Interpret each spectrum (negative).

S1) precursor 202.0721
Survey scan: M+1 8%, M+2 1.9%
* 59.014:17 C2H3O2-
* 72.045:2 C3H6NO-
* 73.029:7 C3H5O2-
* 74.025:3 C2H4NO2-
* 84.045:18 C4H6NO-
* 102.056:6 C4H8NO2-
* 112.040:3 C5H6NO2- (loss of C3H6O3)
* 128.035:7 C5H6NO3- (loss of C3H6O2)
* 140.072:12 C7H10NO2- (loss of CH2O3)
* 156.067:10 C7H10NO3- (loss of CH2O2)
* 158.082:9 C7H12NO3- (loss of CO2)
* 173.056:5
* 184.061:10 C8H10NO4- (loss of H2O)
* 202.072:100 precursor
Interpretation: The ion is C8H12NO5-. (p = 1.00). Retention time: 67 s. CE 30.

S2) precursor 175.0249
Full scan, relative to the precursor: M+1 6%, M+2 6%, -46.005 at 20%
* 69.034:24 C4H5O-
* 71.014:4 C3H3O2-
* 73.029:4
* 85.029:3 C4H5O2- (loss of C2H2O4)
* 87.009:3
* 87.045:29 C4H7O2- (loss of C2O4)
* 113.024:17 C5H5O3- (loss of CH2O3)
* 118.966:5
* 131.035:11 C5H7O4- (loss of CO2)
* 132.086:5
* 134.080:2
* 146.961:15
* 157.014:100 C6H5O5- (loss of H2O)
* 175.025:16 precursor
Interpretation: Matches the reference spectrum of Tricarballylic acid. Formula C6H8O6, ion [M-H]-, structure OC(=O)C(CC(=O)O)CC(=O)O. Class: Carboxylic acids and derivatives. Retention time: 68 s. CE 30.

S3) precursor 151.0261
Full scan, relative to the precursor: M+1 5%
* 69.042:11
* 69.045:4
* 108.020:25 C4H2N3O- (loss of HNCO)
* 131.049:4
* 151.026:100 precursor
Interpretation: Likely formula C5H4N4O2 ([M-H]-, ion C5H3N4O2-). (p = 0.98). Retention time: 92 s. CE 30.
Possible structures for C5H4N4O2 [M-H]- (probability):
- 48% Oxypurinol, O=c1nc2[nH][nH]cc-2c(=O)[nH]1
- 52% something else

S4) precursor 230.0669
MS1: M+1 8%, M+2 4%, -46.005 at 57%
* 101.024:46 C4H5O3-
* 102.056:44 C4H8NO2-
* 113.036:15
* 116.072:93 C5H10NO2-
* 128.035:83 C5H6NO3-
* 142.033:29
* 146.046:54 C5H8NO4- (loss of C4H4O2)
* 169.051:38 C8H9O4- (loss of CH3NO2)
* 186.022:61
* 186.077:30 C8H12NO4- (loss of CO2)
* 204.033:15
* 212.057:41 C9H10NO5- (loss of H2O)
* 213.087:31
* 230.067:100 precursor
Interpretation: The ion is C9H12NO6-. Likely class: Carboxylic acids and derivatives. (p = 1.00). Retention time: 95 s. CE 30.

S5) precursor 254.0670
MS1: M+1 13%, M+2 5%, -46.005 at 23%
* 59.014:5 C2H3O2-
* 84.045:5 C4H6NO-
* 94.030:4 C5H4NO-
* 96.045:3
* 97.029:4 C5H5O2-
* 124.040:100 C6H6NO2-
* 125.024:5 C6H5O3-
* 125.043:7
* 128.035:54 C5H6NO3-
* 136.900:4
* 180.067:11 C9H10NO3- (loss of C2H2O3)
* 192.067:7 C10H10NO3- (loss of CH2O3)
* 210.076:16 C10H12NO4- (loss of CO2)
* 254.067:64 precursor
Interpretation: The ion is C11H12NO6-. Likely class: Carboxylic acids and derivatives. (p = 1.00). Retention time: 96 s. CE 30.

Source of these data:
Instrument: Thermo Scientific Q Exactive Plus
